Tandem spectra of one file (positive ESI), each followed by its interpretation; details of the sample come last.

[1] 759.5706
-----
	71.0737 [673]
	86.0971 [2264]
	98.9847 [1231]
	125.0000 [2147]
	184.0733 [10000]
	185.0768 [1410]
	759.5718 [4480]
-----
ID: Not annotated. RT 2.8 min.

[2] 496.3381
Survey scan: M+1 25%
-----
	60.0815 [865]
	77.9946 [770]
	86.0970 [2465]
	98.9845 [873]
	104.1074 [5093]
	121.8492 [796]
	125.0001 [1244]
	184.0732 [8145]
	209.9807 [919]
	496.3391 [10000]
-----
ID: Peaks explained: 184.0732 C5H15NO4P+, 104.1074 C5H14NO+, 86.0970 C5H12N+. Fragments are those of a lysophosphatidylcholine. Mass fits LPC 16:0, C24H50NO7P, as [M+H]+. The spectrum gives chain length, not branching or attachment site. RT 3.5 min.

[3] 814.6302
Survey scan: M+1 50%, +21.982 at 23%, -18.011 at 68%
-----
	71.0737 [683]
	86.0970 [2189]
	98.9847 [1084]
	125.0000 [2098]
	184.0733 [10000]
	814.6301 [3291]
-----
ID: Assigned ions: 184.0733 C5H15NO4P+, 125.0000 C2H6O4P+, 98.9847 H4O4P+, 86.0970 C5H12N+. Fragments are those of a phosphatidylcholine. Mass fits PC 38:2, C46H88NO8P, as [M+H]+. RT 2.9 min.

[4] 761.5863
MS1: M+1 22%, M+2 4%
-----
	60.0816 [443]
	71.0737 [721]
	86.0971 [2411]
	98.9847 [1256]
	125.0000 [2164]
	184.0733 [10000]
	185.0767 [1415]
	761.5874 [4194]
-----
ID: No annotation. RT 2.8 min.

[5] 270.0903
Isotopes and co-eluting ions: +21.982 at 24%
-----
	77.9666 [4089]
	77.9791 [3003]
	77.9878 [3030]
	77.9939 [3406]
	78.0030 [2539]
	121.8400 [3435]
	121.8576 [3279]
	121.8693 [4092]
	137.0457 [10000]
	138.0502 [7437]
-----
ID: Not annotated. RT 7.8 min.

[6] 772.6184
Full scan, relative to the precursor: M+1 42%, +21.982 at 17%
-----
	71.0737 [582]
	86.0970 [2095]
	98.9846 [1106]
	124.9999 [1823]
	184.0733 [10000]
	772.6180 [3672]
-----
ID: Fragment formulas: 184.0733 C5H15NO4P+, 86.0970 C5H12N+. ether phosphatidylcholine; PC O-36:2; C44H86NO7P; [M+H]+. Sum composition; the individual chains are not resolved. RT 3.3 min.

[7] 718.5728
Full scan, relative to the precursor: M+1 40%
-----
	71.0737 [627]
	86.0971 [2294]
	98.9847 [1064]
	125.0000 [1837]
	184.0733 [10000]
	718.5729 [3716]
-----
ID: [M+H]+ of PC O-32:1, C40H80NO7P (rule-based lipid annotation). Only the total of carbons and double bonds is known. RT 2.3 min.

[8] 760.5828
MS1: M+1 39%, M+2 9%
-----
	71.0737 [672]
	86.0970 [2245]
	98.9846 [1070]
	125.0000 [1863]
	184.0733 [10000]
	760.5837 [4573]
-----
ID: Peaks explained: 184.0733 C5H15NO4P+, 86.0970 C5H12N+. PC 34:1, C42H82NO8P, [M+H]+; phosphatidylcholine by its class-specific fragments. Sum composition; the individual chains are not resolved. RT 2.7 min.

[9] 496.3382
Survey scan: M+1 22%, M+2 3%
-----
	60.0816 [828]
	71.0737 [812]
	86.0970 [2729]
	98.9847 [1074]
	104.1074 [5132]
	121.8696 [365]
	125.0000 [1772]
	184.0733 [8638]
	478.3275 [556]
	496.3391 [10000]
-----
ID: Peaks explained: 184.0733 C5H15NO4P+, 104.1074 C5H14NO+, 86.0970 C5H12N+. Level 3: LPC 16:0 | C24H50NO7P | [M+H]+. RT 2.6 min.

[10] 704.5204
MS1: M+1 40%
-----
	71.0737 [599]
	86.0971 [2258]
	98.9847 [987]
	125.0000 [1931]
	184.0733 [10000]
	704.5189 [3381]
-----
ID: Main product ions: 184.0733 C5H15NO4P+, 125.0000 C2H6O4P+, 86.0971 C5H12N+. Fragments are those of a phosphatidylcholine. Mass fits PC 30:1, C38H74NO8P, as [M+H]+. Sum composition; the individual chains are not resolved. RT 2.5 min.

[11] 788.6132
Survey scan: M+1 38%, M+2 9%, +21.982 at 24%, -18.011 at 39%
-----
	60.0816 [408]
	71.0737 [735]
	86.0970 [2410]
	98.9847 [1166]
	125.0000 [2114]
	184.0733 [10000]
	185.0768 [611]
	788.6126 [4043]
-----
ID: Fragment formulas: 184.0733 C5H15NO4P+, 125.0000 C2H6O4P+, 86.0970 C5H12N+. phosphatidylcholine; PC 36:1; C44H86NO8P; [M+H]+. Sum composition; the individual chains are not resolved. RT 3.0 min.

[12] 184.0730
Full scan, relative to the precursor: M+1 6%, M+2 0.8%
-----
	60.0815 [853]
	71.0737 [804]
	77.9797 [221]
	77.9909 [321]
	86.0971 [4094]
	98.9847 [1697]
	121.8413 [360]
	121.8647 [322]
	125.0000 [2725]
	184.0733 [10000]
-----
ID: Fragment formulas: 125.0000 C2H6O4P+, 98.9847 H4O4P+, 86.0971 C5H12N+. Composition C5H15NO4P+; not identified further. RT 12.0 min.

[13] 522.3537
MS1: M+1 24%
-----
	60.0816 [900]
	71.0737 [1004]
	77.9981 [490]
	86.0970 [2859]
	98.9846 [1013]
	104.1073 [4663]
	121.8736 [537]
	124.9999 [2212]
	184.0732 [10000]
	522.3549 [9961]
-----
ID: Fragments: 124.9999 C2H6O4P+, 104.1073 C5H14NO+, 98.9846 H4O4P+, 86.0970 C5H12N+, 77.9981 C4NO+, 60.0816 C3H10N+. Fragments are those of a lysophosphatidylcholine. Mass fits LPC 18:1, C26H52NO7P, as [M+H]+. The chain is known only by its carbons and double bonds. RT 3.4 min.

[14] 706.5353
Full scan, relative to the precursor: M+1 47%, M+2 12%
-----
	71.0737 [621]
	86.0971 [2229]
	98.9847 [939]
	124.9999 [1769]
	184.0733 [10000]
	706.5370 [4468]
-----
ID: Peaks explained: 184.0733 C5H15NO4P+, 86.0971 C5H12N+. phosphatidylcholine; PC 30:0; C38H76NO8P; [M+H]+. RT 3.2 min.

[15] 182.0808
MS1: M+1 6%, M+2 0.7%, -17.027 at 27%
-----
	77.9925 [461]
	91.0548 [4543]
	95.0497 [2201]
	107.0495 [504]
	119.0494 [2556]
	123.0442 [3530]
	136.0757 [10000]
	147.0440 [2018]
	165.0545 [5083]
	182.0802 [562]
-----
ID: Main product ions: 165.0545 C9H9O3+, 136.0757 C8H10NO+. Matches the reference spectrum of Tyrosine. Formula C9H11NO3, ion [M+H]+, structure NC(Cc1ccc(O)cc1)C(=O)O. Regioisomers cannot be ruled out by MS2. Belongs to Organic acids and derivatives > Carboxylic acids and derivatives. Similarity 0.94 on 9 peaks. RT 9.5 min.

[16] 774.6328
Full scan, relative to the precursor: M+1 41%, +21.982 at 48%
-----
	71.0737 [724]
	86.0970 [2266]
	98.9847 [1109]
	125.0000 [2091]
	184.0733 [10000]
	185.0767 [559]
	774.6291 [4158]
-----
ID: Fragments: 184.0733 C5H15NO4P+, 125.0000 C2H6O4P+, 98.9847 H4O4P+, 86.0970 C5H12N+. [M+H]+ of PC O-36:1, C44H88NO7P (rule-based lipid annotation). Sum composition; the individual chains are not resolved. RT 2.9 min.

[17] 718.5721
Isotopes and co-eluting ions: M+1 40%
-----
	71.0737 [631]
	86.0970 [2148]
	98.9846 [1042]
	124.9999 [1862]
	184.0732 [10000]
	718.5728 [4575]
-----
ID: Peaks explained: 184.0732 C5H15NO4P+, 124.9999 C2H6O4P+, 98.9846 H4O4P+, 86.0970 C5H12N+. Lipid: PC O-32:1 (C40H80NO7P, [M+H]+). Sum composition; the individual chains are not resolved. RT 3.8 min.

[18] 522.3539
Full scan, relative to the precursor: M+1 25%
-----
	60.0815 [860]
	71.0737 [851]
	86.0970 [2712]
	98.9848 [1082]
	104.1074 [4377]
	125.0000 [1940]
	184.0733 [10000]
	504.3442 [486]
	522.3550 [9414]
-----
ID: Main product ions: 184.0733 C5H15NO4P+, 104.1074 C5H14NO+. [M+H]+ of LPC 18:1, C26H52NO7P (rule-based lipid annotation). RT 2.6 min.

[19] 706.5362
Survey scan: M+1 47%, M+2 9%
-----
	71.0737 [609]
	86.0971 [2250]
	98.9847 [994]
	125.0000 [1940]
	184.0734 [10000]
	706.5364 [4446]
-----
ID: Fragments are those of a phosphatidylcholine. Mass fits PC 30:0, C38H76NO8P, as [M+H]+. RT 2.5 min.

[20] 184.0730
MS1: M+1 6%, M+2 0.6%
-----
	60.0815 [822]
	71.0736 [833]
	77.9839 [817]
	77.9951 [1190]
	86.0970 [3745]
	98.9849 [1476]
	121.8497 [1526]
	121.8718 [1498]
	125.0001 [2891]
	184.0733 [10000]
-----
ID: Assigned ions: 125.0001 C2H6O4P+, 98.9849 H4O4P+, 86.0970 C5H12N+, 60.0815 C3H10N+. Composition C5H15NO4P+; not identified further. Possibly formed in the source. RT 2.3 min.

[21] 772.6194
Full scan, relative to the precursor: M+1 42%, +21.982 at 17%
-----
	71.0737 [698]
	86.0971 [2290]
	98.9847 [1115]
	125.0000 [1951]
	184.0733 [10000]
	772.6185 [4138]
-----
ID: Peaks explained: 184.0733 C5H15NO4P+, 125.0000 C2H6O4P+, 98.9847 H4O4P+, 86.0971 C5H12N+. Level 3: PC O-36:2 | C44H86NO7P | [M+H]+. RT 2.3 min.

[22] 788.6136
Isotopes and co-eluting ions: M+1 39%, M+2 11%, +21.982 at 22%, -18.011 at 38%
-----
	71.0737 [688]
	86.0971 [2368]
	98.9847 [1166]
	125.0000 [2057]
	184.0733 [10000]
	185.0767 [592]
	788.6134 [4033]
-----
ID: Fragments: 184.0733 C5H15NO4P+, 86.0971 C5H12N+. PC 36:1, C44H86NO8P, [M+H]+; phosphatidylcholine by its class-specific fragments. Sum composition; the individual chains are not resolved. RT 2.3 min.

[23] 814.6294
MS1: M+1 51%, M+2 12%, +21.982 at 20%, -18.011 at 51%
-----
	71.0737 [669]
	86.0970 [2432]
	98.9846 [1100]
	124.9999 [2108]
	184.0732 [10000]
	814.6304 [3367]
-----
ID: Peaks explained: 184.0732 C5H15NO4P+, 124.9999 C2H6O4P+, 98.9846 H4O4P+, 86.0970 C5H12N+. phosphatidylcholine; PC 38:2; C46H88NO8P; [M+H]+. RT 3.4 min.

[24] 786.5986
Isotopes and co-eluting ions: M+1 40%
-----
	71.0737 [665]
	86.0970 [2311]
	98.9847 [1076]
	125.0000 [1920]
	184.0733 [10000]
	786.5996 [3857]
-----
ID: Fragments: 184.0733 C5H15NO4P+, 125.0000 C2H6O4P+, 86.0970 C5H12N+. PC 36:2, C44H84NO8P, [M+H]+; phosphatidylcholine by its class-specific fragments. Sum composition; the individual chains are not resolved. RT 2.7 min.

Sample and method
Species: Mus musculus
Instrument: Thermo Q Exactive HF hybrid Orbitrap
Run details: material: cultured cells; treatment: DRP-104 (sirpiglenastat, DON pro-drug); chromatography: HILIC; SeQuant ZIC- pHILIC (150 x 2.1mm, 5um)
Study: Targeting Pancreatic Cancer Metabolic Dependencies through Glutamine Antagonism.
